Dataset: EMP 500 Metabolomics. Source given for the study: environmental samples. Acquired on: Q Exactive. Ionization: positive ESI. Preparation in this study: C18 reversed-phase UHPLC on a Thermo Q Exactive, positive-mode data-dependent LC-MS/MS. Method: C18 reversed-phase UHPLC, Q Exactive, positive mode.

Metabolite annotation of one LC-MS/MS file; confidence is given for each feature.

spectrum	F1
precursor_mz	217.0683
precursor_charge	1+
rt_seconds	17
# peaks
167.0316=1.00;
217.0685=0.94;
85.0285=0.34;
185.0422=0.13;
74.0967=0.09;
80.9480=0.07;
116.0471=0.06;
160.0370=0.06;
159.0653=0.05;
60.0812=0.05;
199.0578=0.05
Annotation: Ion C7H14NaO6+, likely [M+Na]+ of C7H14O6; structure open.

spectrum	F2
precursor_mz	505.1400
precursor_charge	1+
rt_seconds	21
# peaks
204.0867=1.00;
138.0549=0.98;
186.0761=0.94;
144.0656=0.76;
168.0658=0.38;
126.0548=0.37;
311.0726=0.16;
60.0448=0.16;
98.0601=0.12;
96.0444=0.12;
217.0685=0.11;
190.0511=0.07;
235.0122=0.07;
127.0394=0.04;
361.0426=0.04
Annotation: Fragment formulas: 204.0867 C8H14NO5+, 186.0761 C8H12NO4+, 168.0658 C8H10NO3+, 144.0656 C6H10NO3+, 138.0549 C7H8NO2+, 126.0548 C6H8NO2+. Ion C16H30N2O14P+, likely [M+H]+ of C16H29N2O14P; structure open. Class: Organooxygen compounds.
Possible structures for C16H29N2O14P [M+H]+ (probability): 0.22 CC(=O)NC1C(OP(=O)(O)OC2OC(CO)C(O)C(O)C2NC(C)=O)OC(CO)C(O)C1O; 0.78 not listed

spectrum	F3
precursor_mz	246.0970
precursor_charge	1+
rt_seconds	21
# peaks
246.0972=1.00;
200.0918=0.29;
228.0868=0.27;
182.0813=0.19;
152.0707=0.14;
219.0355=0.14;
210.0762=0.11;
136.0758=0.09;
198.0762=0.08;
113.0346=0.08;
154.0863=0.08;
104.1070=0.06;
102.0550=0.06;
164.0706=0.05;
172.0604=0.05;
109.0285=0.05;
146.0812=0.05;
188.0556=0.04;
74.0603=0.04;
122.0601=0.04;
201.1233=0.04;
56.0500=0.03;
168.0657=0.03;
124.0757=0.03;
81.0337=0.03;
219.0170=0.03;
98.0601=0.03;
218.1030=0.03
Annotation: The ion is C10H16NO6+.

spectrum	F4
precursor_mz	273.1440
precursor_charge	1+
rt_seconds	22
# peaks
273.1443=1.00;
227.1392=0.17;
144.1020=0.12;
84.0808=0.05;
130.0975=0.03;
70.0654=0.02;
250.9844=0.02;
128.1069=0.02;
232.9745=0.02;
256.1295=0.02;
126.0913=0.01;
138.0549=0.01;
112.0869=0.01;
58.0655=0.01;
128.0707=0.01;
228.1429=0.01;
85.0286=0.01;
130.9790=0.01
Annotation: Fragment formulas: 227.1392 C11H19N2O3+, 144.1020 C7H14NO2+, 84.0808 C5H10N+, 70.0654 C4H8N+. Best ion formula, uncertain: C12H21N2O5+. Class: Carboxylic acids and derivatives.

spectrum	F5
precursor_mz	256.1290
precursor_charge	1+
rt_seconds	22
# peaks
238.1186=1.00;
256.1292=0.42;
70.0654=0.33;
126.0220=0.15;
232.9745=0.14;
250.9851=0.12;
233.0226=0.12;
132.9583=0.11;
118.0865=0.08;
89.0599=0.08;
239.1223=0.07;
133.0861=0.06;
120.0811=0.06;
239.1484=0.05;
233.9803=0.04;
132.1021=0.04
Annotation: Best ion formula, uncertain: C11H18N3O4+.

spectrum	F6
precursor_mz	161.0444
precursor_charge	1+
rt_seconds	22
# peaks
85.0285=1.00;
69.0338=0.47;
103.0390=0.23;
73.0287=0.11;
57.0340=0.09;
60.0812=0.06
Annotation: The ion is C6H9O5+.
Possible structures for C6H8O5 [M+H]+ (probability): 0.14 3-dehydrolevoglucosan, O=C1C(O)C2COC(O2)C1O; 0.13 2,4,6-trioxatricyclo[3.3.1.03,7]nonane-8,9-diol, OC1C2OC3OC1C(O)C3O2; 0.05 O=C1OC2C(O)COC2C1O; 0.68 not listed

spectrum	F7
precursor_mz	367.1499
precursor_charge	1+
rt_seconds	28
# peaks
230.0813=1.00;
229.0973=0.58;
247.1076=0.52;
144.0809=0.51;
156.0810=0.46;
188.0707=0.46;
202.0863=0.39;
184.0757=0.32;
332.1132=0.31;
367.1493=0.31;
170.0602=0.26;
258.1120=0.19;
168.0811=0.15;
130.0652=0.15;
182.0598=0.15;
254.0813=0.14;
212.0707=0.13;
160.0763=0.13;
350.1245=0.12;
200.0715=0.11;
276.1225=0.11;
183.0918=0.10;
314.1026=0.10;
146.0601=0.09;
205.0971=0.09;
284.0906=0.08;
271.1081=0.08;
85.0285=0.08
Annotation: Assigned ions: 247.1076 C13H15N2O3+, 230.0813 C13H12NO3+, 229.0973 C13H13N2O2+, 188.0707 C11H10NO2+, 156.0810 C11H10N+, 144.0809 C10H10N+. C17H23N2O7+ fits the precursor and fragments; [M+H]+ of C17H22N2O7. Structure not assigned.

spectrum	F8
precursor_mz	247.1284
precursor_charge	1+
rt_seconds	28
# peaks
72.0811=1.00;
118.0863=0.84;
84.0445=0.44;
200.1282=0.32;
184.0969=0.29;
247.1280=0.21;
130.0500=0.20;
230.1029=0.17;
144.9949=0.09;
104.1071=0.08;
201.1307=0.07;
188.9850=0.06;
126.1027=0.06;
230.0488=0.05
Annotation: Fragment formulas: 230.1029 C10H16NO5+, 184.0969 C9H14NO3+, 130.0500 C5H8NO3+, 118.0863 C5H12NO2+, 84.0445 C4H6NO+, 72.0811 C4H10N+. Level 3: related to the [M+H]+ ion of gamma-Glutamylleucine, CC(C)CC(NC(=O)CCC(N)C(=O)O)C(=O)O, with -CH2 (-14.0157 Da). (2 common, 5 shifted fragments) That gives C10H18N2O5 ([M+H]+). Reads as one CH2 fewer (demethylated form or lower homolog). The scaffold is a hypothesis.

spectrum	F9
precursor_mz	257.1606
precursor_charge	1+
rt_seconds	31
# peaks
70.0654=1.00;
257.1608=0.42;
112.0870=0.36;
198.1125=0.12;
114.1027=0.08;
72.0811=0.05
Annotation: Peaks explained: 112.0870 C5H10N3+, 70.0654 C4H8N+. The ion is C11H21N4O3+. Class: Carboxylic acids and derivatives.

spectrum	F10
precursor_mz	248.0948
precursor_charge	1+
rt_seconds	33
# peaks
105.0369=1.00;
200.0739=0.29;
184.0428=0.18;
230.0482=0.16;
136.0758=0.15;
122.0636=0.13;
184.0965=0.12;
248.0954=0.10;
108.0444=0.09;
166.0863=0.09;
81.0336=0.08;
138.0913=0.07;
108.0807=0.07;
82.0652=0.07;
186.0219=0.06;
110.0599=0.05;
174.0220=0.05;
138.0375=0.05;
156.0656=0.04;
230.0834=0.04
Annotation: Fragments: 200.0739 C9H14NO2S+, 184.0428 C8H10NO2S+, 136.0758 C8H10NO+, 105.0369 C4H9OS+. Best ion formula, uncertain: C10H18NO4S+.

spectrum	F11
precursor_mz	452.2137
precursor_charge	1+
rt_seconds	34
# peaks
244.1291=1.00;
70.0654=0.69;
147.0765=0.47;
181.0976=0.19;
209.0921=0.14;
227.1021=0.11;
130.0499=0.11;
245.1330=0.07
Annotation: Assigned ions: 244.1291 C10H18N3O4+, 147.0765 C5H11N2O3+, 70.0654 C4H8N+. The ion is C20H30N5O7+. Class: Polypeptides.

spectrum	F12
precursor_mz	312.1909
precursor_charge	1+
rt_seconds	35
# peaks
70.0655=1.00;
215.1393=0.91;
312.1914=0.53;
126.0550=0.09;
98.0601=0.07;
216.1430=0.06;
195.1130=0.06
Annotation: Peaks explained: 215.1393 C10H19N2O3+, 70.0655 C4H8N+. Ion C15H26N3O4+, likely [M+H]+ of C15H25N3O4; structure open.
Possible structures for C15H25N3O4 [M+H]+ (probability): 0.39 Pro-Pro-Val, CC(C)C(NC(=O)C1CCCN1C(=O)C1CCCN1)C(=O)O; 0.11 Val-pro-pro, CC(C)C(N)C(=O)N1CCCC1C(=O)N1CCCC1C(=O)O; 0.07 Pro-Val-Pro, CC(C)C(NC(=O)C1CCCN1)C(=O)N1CCCC1C(=O)O; 0.43 not listed

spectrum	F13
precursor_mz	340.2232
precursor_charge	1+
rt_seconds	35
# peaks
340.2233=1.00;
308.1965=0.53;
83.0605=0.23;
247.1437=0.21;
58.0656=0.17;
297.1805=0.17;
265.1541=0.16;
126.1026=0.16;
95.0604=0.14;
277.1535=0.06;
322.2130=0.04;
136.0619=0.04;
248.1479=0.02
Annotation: Best ion formula, uncertain: C17H30N3O4+.
Possible structures for C17H29N3O4 [M+H]+ (probability): 0.24 COCCNC(=O)C1CCCC(NC(=O)C2CC2)CN(C)C(=O)C1; 0.76 not listed

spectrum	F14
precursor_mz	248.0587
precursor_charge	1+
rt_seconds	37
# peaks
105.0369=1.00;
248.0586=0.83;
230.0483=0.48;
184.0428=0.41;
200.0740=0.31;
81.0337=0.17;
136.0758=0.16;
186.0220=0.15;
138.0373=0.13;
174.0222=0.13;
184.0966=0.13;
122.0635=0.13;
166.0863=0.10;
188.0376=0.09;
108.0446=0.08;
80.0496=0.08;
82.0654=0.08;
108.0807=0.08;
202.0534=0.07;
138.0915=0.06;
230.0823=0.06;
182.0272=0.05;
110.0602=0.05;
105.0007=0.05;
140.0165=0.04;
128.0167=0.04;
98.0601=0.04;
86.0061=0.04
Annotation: Best ion formula, uncertain: C9H14NO5S+.

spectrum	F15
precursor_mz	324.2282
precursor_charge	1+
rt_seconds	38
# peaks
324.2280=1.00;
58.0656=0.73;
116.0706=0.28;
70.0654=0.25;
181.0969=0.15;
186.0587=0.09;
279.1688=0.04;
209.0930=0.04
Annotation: Formula only (level 4): ion C17H30N3O3+; adduct uncertain.

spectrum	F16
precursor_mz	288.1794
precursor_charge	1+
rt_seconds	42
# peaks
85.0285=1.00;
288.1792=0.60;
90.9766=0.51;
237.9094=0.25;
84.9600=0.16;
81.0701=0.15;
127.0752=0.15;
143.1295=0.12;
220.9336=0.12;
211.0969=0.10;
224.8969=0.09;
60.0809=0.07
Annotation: Main product ions: 85.0285 C4H5O2+, 81.0701 C6H9+. [M+H]+ of CAR 7:1;O, C14H25NO5 (rule-based lipid annotation).

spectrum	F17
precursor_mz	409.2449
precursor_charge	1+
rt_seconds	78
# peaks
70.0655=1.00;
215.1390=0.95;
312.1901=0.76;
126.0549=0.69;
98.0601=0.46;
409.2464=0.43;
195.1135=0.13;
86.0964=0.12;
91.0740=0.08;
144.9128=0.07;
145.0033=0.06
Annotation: Ion C20H33N4O5+, likely [M+H]+ of C20H32N4O5; structure open. Class: Polypeptides.
Possible structures for C20H32N4O5 [M+H]+ (probability): 0.22 CC(C)C(NC(=O)C1CCCN1C(=O)C1CCCN1C(=O)C1CCCN1)C(=O)O (in silico); 0.78 not listed

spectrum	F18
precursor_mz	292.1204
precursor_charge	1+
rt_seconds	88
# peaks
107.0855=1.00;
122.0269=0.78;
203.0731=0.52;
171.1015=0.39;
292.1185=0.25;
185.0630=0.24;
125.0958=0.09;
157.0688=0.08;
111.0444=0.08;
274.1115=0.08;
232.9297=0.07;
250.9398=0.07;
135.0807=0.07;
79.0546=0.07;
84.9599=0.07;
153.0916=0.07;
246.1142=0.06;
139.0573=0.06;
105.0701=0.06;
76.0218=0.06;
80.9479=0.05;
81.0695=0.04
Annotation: Ion C12H22NO5S+, likely [M+H]+ of C12H21NO5S; structure open. Class: Carboxylic acids and derivatives.

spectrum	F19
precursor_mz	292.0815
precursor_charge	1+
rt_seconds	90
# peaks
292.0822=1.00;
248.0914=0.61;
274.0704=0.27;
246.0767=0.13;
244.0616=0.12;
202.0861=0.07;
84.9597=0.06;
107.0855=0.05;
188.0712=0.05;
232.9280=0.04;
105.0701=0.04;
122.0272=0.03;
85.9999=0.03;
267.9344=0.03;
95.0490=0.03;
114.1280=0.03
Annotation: Best ion formula, uncertain: C14H14NO6+.

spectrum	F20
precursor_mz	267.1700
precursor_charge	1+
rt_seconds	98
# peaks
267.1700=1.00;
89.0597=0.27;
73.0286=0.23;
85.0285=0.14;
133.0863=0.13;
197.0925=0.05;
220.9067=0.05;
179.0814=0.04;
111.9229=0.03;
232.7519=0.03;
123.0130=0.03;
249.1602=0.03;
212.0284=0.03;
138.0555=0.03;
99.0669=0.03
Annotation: Fragment formulas: 249.1602 C14H21N2O2+, 197.0925 C9H13N2O3+, 179.0814 C9H11N2O2+, 138.0555 C7H8NO2+, 85.0285 C4H5O2+, 73.0286 C3H5O2+. Best ion formula, uncertain: C14H23N2O3+.

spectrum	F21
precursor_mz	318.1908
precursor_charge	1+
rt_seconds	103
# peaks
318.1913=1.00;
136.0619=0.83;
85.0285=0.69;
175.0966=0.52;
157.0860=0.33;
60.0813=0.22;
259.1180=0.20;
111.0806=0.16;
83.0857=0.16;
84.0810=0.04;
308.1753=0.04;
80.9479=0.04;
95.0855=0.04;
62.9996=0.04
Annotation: acylcarnitine; CAR 8:1;O2; C15H27NO6; [M+H]+.

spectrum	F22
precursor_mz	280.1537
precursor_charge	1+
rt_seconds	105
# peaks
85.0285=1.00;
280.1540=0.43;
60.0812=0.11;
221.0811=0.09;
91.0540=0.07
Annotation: [M]+ of Phenylacetyl-carnitine (C15H22NO4); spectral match. C[N+](C)(C)CC(CC(=O)O)OC(=O)Cc1ccccc1
